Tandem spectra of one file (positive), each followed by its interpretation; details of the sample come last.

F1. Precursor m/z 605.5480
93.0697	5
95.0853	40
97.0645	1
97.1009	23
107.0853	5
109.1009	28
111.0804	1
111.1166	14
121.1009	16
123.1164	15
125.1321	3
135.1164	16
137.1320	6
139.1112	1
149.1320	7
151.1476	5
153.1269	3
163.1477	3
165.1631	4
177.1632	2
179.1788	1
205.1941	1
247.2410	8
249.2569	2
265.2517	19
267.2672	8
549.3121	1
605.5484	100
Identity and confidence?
Assigned ions: 265.2517 C18H33O+, 109.1009 C8H13+, 97.1009 C7H13+, 95.0853 C7H11+. Composition C39H73O4+; not identified further. RT 53.7 min.

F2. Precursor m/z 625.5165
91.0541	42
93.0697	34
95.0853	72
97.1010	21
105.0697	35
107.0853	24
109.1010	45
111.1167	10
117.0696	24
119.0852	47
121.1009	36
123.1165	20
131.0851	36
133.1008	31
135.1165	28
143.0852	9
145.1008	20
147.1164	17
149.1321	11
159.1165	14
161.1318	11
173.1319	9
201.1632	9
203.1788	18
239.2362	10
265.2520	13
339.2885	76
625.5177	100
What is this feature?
Assigned ions: 339.2885 C21H39O3+, 119.0852 C9H11+, 95.0853 C7H11+. Composition C41H69O4+; not identified further. RT 53.9 min.

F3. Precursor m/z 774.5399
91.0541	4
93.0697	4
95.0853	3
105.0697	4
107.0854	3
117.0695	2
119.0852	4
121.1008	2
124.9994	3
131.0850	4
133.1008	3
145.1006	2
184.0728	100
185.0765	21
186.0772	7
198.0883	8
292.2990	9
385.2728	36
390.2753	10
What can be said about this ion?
Fragment formulas: 390.2753 C20H41NO4P+, 385.2728 C25H37O3+, 292.2990 C20H38N+, 198.0883 C6H17NO4P+, 184.0728 C5H15NO4P+, 93.0697 C7H9+. Composition C45H77NO7P+; not identified further. Likely class: Glycerophospholipids. RT 55.3 min.

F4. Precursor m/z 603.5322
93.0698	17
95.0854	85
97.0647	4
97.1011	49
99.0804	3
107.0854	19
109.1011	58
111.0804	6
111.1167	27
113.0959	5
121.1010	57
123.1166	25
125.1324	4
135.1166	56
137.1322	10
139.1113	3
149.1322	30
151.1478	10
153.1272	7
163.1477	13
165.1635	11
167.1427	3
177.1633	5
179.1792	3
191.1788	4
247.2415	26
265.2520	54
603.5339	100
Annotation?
Fragments: 121.1010 C9H13+, 109.1011 C8H13+, 95.0854 C7H11+. Composition C39H71O4+; not identified further. Likely class: Glycerolipids. RT 56.3 min.

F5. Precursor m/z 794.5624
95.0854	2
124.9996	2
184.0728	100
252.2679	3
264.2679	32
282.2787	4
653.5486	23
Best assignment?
Peaks explained: 264.2679 C18H34N+, 184.0728 C5H15NO4P+. Composition C45H81NO8P+; not identified further. RT 57.2 min.

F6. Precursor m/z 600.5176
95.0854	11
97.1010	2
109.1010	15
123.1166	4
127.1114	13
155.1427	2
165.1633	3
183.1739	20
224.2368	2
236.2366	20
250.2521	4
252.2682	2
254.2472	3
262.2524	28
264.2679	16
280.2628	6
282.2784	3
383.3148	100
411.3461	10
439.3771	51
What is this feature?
Composition C35H70NO6+; not identified further. RT 59.4 min.

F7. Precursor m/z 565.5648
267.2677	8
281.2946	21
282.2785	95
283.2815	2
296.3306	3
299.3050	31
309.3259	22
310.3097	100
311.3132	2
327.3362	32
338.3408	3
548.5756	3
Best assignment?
Peaks explained: 327.3362 C20H43N2O+, 310.3097 C20H40NO+, 282.2785 C18H36NO+. C36H73N2O2+; most likely C36H72N2O2 as [M+H]+. No structure assigned. RT 59.8 min.
Candidates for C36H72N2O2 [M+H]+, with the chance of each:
  N-[2-(hexadecanoylamino)ethyl]octadecanamide, CCCCCCCCCCCCCCCCCC(=O)NCCNC(=O)CCCCCCCCCCCCCCC: 54%
  other: 46%

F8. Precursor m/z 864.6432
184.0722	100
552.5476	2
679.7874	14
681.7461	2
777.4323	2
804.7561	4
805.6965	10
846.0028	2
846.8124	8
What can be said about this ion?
Level 3: PC 42:5 | C50H90NO8P | [M+H]+. RT 59.9 min.

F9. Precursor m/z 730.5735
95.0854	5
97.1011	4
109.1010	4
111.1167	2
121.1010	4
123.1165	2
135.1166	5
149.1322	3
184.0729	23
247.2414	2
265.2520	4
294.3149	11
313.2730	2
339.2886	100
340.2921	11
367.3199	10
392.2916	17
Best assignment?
Main product ions: 392.2916 C20H43NO4P+, 339.2886 C21H39O3+, 184.0729 C5H15NO4P+. Composition C41H81NO7P+; not identified further. RT 60.2 min.

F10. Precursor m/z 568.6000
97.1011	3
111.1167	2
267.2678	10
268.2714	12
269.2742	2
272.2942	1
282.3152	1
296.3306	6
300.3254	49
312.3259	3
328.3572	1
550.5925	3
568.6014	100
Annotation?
Formula only (level 4): C37H77NO2, [M+H]+. RT 60.9 min.

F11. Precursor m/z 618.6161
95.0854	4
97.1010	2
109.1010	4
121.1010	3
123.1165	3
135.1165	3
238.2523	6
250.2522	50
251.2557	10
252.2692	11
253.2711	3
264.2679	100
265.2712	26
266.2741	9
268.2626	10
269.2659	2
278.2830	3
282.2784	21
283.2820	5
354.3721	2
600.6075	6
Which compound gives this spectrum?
Main product ions: 282.2784 C18H36NO+, 264.2679 C18H34N+, 252.2692 C17H34N+, 250.2522 C17H32N+. Fragments are those of a ceramide. Mass fits Cer 41:1;O2, C41H81NO3, as [M+H-H2O]+. Sum composition; the individual chains are not resolved. RT 62.4 min.

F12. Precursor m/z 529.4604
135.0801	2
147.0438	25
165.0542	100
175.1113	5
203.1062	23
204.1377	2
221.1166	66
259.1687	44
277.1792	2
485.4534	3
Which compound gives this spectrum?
C35H61O3+; most likely C35H60O3 as [M+H]+. No structure assigned. Likely class: Fatty Acyls. RT 62.7 min.
Candidates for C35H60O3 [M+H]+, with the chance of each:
  CCCCCCCCCCCCCCCCCCOC(=O)C=Cc1cc(C(C)(C)C)c(O)c(C(C)(C)C)c1: 53%
  other: 47%

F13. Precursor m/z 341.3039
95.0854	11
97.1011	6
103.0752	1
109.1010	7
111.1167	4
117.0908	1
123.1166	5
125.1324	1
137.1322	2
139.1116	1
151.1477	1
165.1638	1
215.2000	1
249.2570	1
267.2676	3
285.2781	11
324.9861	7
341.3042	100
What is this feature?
Composition C21H41O3+; not identified further. RT 62.9 min.

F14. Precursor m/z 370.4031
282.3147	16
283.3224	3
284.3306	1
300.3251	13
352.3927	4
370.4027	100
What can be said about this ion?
Fragment formulas: 352.3927 C24H50N+, 300.3251 C19H42NO+, 284.3306 C19H42N+, 282.3147 C19H40N+. C24H52NO+; most likely C24H51NO as [M+H]+. No structure assigned. RT 63.1 min.

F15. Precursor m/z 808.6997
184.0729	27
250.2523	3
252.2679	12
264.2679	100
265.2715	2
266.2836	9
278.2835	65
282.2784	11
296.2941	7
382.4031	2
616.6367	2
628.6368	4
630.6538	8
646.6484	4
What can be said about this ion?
C49H94NO7+; most likely C49H95NO8 as [M+H-H2O]+. No structure assigned. RT 64.2 min.

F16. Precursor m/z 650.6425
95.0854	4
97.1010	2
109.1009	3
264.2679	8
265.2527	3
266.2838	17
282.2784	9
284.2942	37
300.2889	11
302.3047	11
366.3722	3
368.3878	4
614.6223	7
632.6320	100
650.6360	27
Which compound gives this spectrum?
Composition C42H84NO3+; not identified further. RT 64.4 min.

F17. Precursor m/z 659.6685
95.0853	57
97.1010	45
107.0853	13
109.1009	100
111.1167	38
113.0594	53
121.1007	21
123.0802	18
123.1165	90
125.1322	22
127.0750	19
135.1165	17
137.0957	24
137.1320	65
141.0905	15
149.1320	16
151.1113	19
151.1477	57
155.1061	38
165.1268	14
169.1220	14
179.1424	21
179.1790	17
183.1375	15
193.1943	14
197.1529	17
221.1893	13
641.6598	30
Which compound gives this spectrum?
Fragment formulas: 137.1320 C10H17+, 123.1165 C9H15+, 109.1009 C8H13+. Precursor ion composition C45H87O2+; no structure assigned. RT 67.3 min.

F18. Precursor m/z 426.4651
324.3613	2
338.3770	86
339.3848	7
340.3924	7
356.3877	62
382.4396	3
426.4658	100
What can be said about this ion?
Peaks explained: 356.3877 C23H50NO+, 338.3770 C23H48N+. Composition C28H60NO+; not identified further. Likely class: Organonitrogen compounds. RT 67.5 min.

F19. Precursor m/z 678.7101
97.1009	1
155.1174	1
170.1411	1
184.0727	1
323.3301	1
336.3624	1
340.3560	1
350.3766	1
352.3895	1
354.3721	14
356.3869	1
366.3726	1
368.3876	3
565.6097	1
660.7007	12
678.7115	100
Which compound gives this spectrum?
Peaks explained: 660.7007 C45H90NO+, 354.3721 C23H48NO+. Composition C45H92NO2+; not identified further. RT 68.6 min.

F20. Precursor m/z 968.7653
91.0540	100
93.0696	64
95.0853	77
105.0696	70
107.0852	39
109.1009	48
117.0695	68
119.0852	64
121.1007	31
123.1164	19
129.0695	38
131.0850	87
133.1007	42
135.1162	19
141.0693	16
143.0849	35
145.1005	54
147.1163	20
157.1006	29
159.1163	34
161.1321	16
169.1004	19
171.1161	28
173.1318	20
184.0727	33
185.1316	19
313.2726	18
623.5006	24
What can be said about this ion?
Fragment formulas: 131.0850 C10H11+, 105.0696 C8H9+, 95.0853 C7H11+, 91.0540 C7H7+. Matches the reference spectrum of TG 60:12: C63H98O6, ion [M+NH4]+. RT 68.6 min.

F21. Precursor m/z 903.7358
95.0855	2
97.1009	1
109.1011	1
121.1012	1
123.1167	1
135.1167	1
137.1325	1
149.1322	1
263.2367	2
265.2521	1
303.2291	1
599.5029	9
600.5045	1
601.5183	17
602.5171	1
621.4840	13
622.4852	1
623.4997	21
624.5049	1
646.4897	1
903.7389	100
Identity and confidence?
C57H100NaO6+; most likely C57H100O6 as [M+Na]+. No structure assigned. RT 69.6 min.

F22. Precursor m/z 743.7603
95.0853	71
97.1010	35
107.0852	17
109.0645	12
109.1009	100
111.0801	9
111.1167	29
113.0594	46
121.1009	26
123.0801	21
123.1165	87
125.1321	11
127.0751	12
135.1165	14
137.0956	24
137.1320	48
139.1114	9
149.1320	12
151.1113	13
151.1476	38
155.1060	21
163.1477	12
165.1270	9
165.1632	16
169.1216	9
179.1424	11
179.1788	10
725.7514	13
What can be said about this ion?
Ion C51H99O2+; neutral C51H98O2, RDBE 3; structure open. RT 69.9 min.

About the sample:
Sample origin: Homo sapiens
Mass spectrometer: LTQ Orbitrap Velos
Sample metadata: time: 24 h; material: primary lung fibroblasts; method: lipidomics LC-MS/MS, HSST3 column, positive mode; treatment: mock infection (control)
Dataset: Primary human fibroblasts Lipidome response to an icMERS coronavirus (GNPS)
Tags: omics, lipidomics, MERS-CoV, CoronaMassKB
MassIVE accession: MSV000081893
